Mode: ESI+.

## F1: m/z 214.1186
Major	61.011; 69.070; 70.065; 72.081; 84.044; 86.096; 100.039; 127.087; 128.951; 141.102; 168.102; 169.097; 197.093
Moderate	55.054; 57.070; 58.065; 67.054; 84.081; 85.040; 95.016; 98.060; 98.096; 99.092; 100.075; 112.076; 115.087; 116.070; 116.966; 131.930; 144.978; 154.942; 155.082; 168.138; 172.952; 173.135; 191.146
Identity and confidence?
Composition C9H16N3O3+; not identified further. It comes off at 0.6 min.
Assigned peaks: 197.093: C9H13N2O3+ (loss of NH3) | 169.097: C8H13N2O2+ (loss of CH3NO) | 155.082: C7H11N2O2+ (loss of C2H5NO) | 141.102: C7H13N2O+ (loss of C2H3NO2) | 127.087: C6H11N2O+ (loss of C3H5NO2) | 116.070: C5H10NO2+ (loss of C4H6N2O) | 115.087: C5H11N2O+ (loss of C4H5NO2) | 112.076: C6H10NO+ (loss of C3H6N2O2) | 100.075: C5H10NO+ (loss of C4H6N2O2) | 100.039: C4H6NO2+ (loss of C5H10N2O) | 99.092: C5H11N2+ (loss of C4H5NO3) | 98.096: C6H12N+ (loss of C3H4N2O3) | 98.060: C5H8NO+ (loss of C4H8N2O2) | 86.096: C5H12N+ (loss of C4H4N2O3) | 85.040: C3H5N2O+ (loss of C6H11NO2) | 84.081: C5H10N+ (loss of C4H6N2O3) | 84.044: C4H6NO+ (loss of C5H10N2O2) | 72.081: C4H10N+ (loss of C5H6N2O3) | 70.065: C4H8N+ (loss of C5H8N2O3) | 69.070: C5H9+ (loss of C4H7N3O3) | 67.054: C5H7+ (loss of C4H9N3O3) | 58.065: C3H8N+ (loss of C6H8N2O3) | 57.070: C4H9+ (loss of C5H7N3O3) | 55.054: C4H7+ (loss of C5H9N3O3)

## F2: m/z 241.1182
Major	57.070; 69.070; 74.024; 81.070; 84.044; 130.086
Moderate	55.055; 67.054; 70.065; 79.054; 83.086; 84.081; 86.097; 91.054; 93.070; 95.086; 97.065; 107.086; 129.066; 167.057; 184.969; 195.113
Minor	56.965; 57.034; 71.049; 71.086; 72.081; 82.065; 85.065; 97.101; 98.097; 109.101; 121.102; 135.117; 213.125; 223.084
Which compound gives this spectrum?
Composition C11H17N2O4+; not identified further. It comes off at 0.5 min.
Assigned peaks: 195.113: C10H15N2O2+ (loss of CH2O2) | 167.057: C8H9NO3+• | 135.117: C10H15+ (loss of CH2N2O4) | 130.086: C6H12NO2+ (loss of C5H5NO2) | 129.066: C5H9N2O2+ (loss of C6H8O2) | 121.102: C9H13+ (loss of C2H4N2O4) | 109.101: C8H13+ (loss of C3H4N2O4) | 107.086: C8H11+ (loss of C3H6N2O4) | 98.097: C6H12N+ (loss of C5H5NO4) | 97.101: C7H13+ (loss of C4H4N2O4) | 97.065: C6H9O+ (loss of C5H8N2O3) | 95.086: C7H11+ (loss of C4H6N2O4) | 93.070: C7H9+ (loss of C4H8N2O4) | 91.054: C7H7+ (loss of C4H10N2O4) | 86.097: C5H12N+ (loss of C6H5NO4) | 85.065: C5H9O+ (loss of C6H8N2O3) | 84.081: C5H10N+ (loss of C6H7NO4) | 84.044: C4H6NO+ (loss of C7H11NO3) | 83.086: C6H11+ (loss of C5H6N2O4) | 82.065: C5H8N+ (loss of C6H9NO4) | 81.070: C6H9+ (loss of C5H8N2O4) | 79.054: C6H7+ (loss of C5H10N2O4) | 74.024: C2H4NO2+ (loss of C9H13NO2) | 72.081: C4H10N+ (loss of C7H7NO4) | 71.086: C5H11+ (loss of C6H6N2O4) | 71.049: C4H7O+ (loss of C7H10N2O3) | 70.065: C4H8N+ (loss of C7H9NO4) | 69.070: C5H9+ (loss of C6H8N2O4) | 67.054: C5H7+ (loss of C6H10N2O4) | 57.070: C4H9+ (loss of C7H8N2O4) | 57.034: C3H5O+ (loss of C8H12N2O3) | 55.055: C4H7+ (loss of C7H10N2O4)

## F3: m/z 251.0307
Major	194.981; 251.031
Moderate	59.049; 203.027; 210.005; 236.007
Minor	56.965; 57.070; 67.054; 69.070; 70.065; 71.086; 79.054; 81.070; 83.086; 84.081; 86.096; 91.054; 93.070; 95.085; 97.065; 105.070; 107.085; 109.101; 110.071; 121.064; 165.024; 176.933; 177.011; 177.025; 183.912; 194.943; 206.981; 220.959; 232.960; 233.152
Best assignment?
Best formula C11H10N2OS2 as [M+H]+; not identified further. It comes off at 0.3 min.
Assigned peaks: 251.031: C11H11N2OS2+ (precursor) | 236.007: C10H8N2OS2+• | 210.005: C9H8NOS2+ (loss of C2H3N) | 203.027: C10H7N2OS+ (loss of CH4S) | 194.981: C8H5NOS2+• | 177.011: C8H5N2OS+ (loss of C3H6S) | 121.064: C8H9O+ (loss of C3H2N2S2) | 105.070: C8H9+ (loss of C3H2N2OS2) | 93.070: C7H9+ (loss of C4H2N2OS2) | 91.054: C7H7+ (loss of C4H4N2OS2) | 79.054: C6H7+ (loss of C5H4N2OS2) | 67.054: C5H7+ (loss of C6H4N2OS2) | 59.049: C3H7O+ (loss of C8H4N2S2)

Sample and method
Instrument: Q Exactive
Study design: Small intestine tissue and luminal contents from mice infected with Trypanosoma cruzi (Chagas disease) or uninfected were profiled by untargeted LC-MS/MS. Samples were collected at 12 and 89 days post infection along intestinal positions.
Sample metadata: run type: blank; method: C8 reverse phase, positive mode, Q Exactive ddMS2
Project: Mice GIMap Small-Intestine Positive
